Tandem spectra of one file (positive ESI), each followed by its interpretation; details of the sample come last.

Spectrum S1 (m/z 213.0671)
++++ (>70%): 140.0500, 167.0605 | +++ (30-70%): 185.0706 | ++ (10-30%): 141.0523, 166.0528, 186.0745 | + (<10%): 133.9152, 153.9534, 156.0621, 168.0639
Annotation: C12H9N2O2+; most likely C12H8N2O2 as [M+H]+. No structure assigned. (p = 0.97). Elutes at 3.9 min.
Structure candidates for C12H8N2O2 [M+H]+, most likely first: 9H-pyrido[3,4-b]indole-3-carboxylic acid, O=C(O)c1cc2c(cn1)[nH]c1ccccc12, p=0.43; 9H-Pyrido[3,4-b]indole-1-carboxylic acid, O=C(O)c1nccc2c1[nH]c1ccccc12, p=0.05; not listed, p=0.52
Peak assignments: 140.0500 C10H6N+; 167.0605 C11H7N2+; 185.0706 C11H9N2O+

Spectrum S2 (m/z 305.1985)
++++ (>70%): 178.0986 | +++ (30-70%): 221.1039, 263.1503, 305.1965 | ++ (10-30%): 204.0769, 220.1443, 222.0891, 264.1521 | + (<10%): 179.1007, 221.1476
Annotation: C16H25N4O2+; most likely C16H24N4O2 as [M+H]+. No structure assigned. Likely class: Imidazopyrimidines. (p = 0.91). Elutes at 4.9 min.
Structure candidates for C16H24N4O2 [M+H]+, most likely first: 8-Cyclopentyl-1,3-dipropylxanthine, CCCn1c(=O)c2nc(C3CCCC3)[nH]c2n(CCC)c1=O, p=0.33; not listed, p=0.67
Peak assignments: 204.0769 C10H10N3O2+; 220.1443 C12H18N3O+; 221.1039 C10H13N4O2+; 263.1503 C13H19N4O2+; 305.1965 precursor

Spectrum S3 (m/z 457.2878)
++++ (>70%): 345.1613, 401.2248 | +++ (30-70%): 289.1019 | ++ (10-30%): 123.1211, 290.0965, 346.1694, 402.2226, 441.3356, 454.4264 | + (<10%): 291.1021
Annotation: Composition C28H42O3P+; not identified further. Another ion of the same compound would help confirm this. (p = 0.94). Elutes at 7.6 min.
Peak assignments: 345.1613 C20H26O3P+; 401.2248 C24H34O3P+

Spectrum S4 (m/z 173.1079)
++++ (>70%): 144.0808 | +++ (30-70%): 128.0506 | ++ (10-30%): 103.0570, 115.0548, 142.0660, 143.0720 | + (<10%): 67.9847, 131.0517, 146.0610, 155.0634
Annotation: Composition C11H13N2+; not identified further. (p = 1.00). Elutes at 3.0 min.
Peak assignments: 115.0548 C9H7+; 128.0506 C9H6N+; 142.0660 C10H8N+; 144.0808 C10H10N+

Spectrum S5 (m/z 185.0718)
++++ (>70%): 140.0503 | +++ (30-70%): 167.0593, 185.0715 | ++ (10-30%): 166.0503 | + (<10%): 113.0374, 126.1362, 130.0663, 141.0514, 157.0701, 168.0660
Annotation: C11H9N2O+; most likely C11H8N2O as [M+H]+. No structure assigned. (p = 0.95). Elutes at 3.9 min.
Structure candidates for C11H8N2O [M+H]+, most likely first: Oc1nccc2c1[nH]c1ccccc12, p=0.05; 2,9-dihydropyrido[3,4-b]indol-3-one, O=c1cc2c(c[nH]1)[nH]c1ccccc12, p=0.04; 2,5-dihydropyrido[4,3-b]indol-1-one, O=c1[nH]ccc2[nH]c3ccccc3c12, p=0.03; not listed, p=0.88
Peak assignments: 113.0374 C9H5+; 130.0663 C9H8N+; 140.0503 C10H6N+; 167.0593 C11H7N2+; 185.0715 precursor

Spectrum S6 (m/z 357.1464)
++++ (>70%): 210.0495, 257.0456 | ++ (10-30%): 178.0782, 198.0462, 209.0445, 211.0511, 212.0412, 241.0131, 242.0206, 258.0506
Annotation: C20H24N2S2, seen as [M+H]+; assigned to Methiothepin, CSc1ccc2c(c1)C(N1CCN(C)CC1)Cc1ccccc1S2. Likely class: Benzothiazepines. (p = 0.94). Elutes at 4.5 min.
Structure candidates for C20H24N2S2 [M+H]+, most likely first: Methiothepin, CSc1ccc2c(c1)C(N1CCN(C)CC1)Cc1ccccc1S2, p=0.94; not listed, p=0.06
Peak assignments: 209.0445 C11H13S2+; 241.0131 C14H9S2+; 257.0456 C15H13S2+ (*C1Cc2ccccc2Sc2ccc(SC)cc21)

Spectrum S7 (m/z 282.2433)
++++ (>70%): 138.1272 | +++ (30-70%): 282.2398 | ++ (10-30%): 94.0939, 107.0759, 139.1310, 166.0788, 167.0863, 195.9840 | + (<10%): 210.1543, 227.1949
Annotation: Composition C17H32NO2+; not identified further. (p = 0.95). Elutes at 4.1 min.
Peak assignments: 138.1272 C9H16N+; 282.2398 precursor

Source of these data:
Acquired on: maXis
Study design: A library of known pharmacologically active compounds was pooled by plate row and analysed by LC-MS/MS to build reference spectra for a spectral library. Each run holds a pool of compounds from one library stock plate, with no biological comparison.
This injection: dose: 10 µM; run type: standard; extract: methanol
Project: NIH Pharmacologically Active Library
MassIVE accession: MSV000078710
